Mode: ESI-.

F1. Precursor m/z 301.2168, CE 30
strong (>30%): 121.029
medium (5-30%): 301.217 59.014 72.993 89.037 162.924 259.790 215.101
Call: Ion C20H29O2-, likely [M-H]- of C20H30O2; structure open. Observed at 1294 s.
Fragment ions: 301.217 C20H29O2- precursor; 121.029 C7H5O2- (C13H24 lost); 59.014 C2H3O2-

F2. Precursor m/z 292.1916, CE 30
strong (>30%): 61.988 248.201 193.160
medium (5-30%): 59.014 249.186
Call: The ion is C17H26NO3-. This ion alone may not settle the call. Observed at 1317 s.
Fragment ions: 249.186 C16H25O2- (HNCO lost); 248.201 C16H26NO- (CO2 lost); 193.160 C13H21O- (C4H5NO2 lost); 59.014 C2H3O2-

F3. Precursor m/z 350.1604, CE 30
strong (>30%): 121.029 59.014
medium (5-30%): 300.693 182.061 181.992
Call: The ion is C18H24NO6-. Observed at 1428 s.
Fragment ions: 182.061 C12H8NO- (C6H16O5 lost); 121.029 C7H5O2-; 59.014 C2H3O2-

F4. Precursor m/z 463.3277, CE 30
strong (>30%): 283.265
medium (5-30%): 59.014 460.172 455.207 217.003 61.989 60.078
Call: The ion is C24H47O8-. This ion alone may not settle the call. Observed at 1450 s.
Fragment ions: 283.265 C18H35O2- (C6H12O6 lost); 59.014 C2H3O2-

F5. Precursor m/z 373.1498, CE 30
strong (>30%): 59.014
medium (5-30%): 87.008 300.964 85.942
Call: The ion is C17H25O9-. Observed at 1624 s.
Fragment ions: 87.008 C3H3O3-; 59.014 C2H3O2-

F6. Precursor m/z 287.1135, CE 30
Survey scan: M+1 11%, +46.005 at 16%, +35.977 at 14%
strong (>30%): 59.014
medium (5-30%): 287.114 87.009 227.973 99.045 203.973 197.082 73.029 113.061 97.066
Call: Best ion formula, uncertain: C13H19O7-. Observed at 1625 s.
Fragment ions: 287.114 C13H19O7- precursor; 197.082 C10H13O4- (C3H6O3 lost); 113.061 C6H9O2- (C7H10O5 lost); 99.045 C5H7O2- (C8H12O5 lost); 97.066 C6H9O- (C7H10O6 lost); 87.009 C3H3O3-; 73.029 C3H5O2-; 59.014 C2H3O2-

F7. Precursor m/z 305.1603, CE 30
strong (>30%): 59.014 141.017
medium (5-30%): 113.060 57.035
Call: The ion is C14H25O7-. This ion alone may not settle the call. Observed at 1664 s.
Fragment ions: 113.060 C6H9O2- (C8H16O5 lost); 59.014 C2H3O2-; 57.035 C3H5O-

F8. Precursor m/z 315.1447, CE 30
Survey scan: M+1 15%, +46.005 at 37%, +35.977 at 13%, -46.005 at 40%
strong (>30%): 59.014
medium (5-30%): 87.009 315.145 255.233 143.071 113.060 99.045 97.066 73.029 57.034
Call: Best ion formula, uncertain: C15H23O7-. Observed at 1686 s.
Fragment ions: 315.145 C15H23O7- precursor; 143.071 C7H11O3- (C8H12O4 lost); 113.060 C6H9O2-; 99.045 C5H7O2-; 97.066 C6H9O-; 87.009 C3H3O3-; 73.029 C3H5O2-; 59.014 C2H3O2-; 57.034 C3H5O-

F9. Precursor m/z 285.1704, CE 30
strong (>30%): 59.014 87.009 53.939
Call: The ion is C15H25O5-. Observed at 1770 s.
Fragment ions: 87.009 C3H3O3- (C12H22O2 lost); 59.014 C2H3O2-

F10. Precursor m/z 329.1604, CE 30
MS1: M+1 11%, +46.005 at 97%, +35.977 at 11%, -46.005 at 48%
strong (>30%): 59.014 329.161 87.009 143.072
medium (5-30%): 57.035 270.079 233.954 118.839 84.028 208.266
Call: The ion is C16H25O7-. Observed at 1790 s.
Fragment ions: 329.161 C16H25O7- precursor; 143.072 C7H11O3- (C9H14O4 lost); 87.009 C3H3O3-; 59.014 C2H3O2-; 57.035 C3H5O-

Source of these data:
Organism or sample type: Caenorhabditis elegans
MS platform: Thermo Orbitrap ID-X Tribrid
Medium: NGM plates with OP50, 51 mM NaCl
Time: day 1 adult
Method: negative mode lipidomics, C18
Genotype: osm-8(dr170) mutant
Material: whole worms (day 1 adults)
Sample: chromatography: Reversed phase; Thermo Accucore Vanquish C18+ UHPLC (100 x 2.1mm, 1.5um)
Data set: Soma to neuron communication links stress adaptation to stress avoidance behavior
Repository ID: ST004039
